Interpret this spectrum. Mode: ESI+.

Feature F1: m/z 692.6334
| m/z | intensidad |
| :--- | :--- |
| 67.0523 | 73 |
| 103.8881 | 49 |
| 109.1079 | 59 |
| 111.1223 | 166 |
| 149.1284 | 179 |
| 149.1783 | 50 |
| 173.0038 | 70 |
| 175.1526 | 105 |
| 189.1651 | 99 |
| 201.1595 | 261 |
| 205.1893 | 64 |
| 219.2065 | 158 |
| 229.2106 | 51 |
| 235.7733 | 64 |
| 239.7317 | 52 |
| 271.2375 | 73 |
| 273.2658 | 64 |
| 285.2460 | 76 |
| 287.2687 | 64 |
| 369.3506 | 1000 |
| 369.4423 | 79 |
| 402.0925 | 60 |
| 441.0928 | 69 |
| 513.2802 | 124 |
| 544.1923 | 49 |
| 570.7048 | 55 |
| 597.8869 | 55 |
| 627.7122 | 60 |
CE 20:3, C47H78O2, [M+NH4]+; cholesteryl ester by its class-specific fragments. Double-bond position and branching are not determined. Elutes at 640 s.

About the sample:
Study design: Urine metabolomics of patients with minimal change disease and focal segmental glomerulosclerosis compared with healthy controls, to understand glomerular disease pathophysiology. These runs are pooled urine samples per group acquired for MS/MS in positive mode.
Preparation in this study: Urine frozen at -80 C; analysed by Q-TOF LC-MS/MS in positive mode; pooled group samples injected at two volumes.
Method: Q-TOF LC-MS/MS positive mode
Run type: pooled QC
Title: Metabolomics Workbench ST000329 - GNPS - Minimal change disease and focal segmental sclerosis in urine
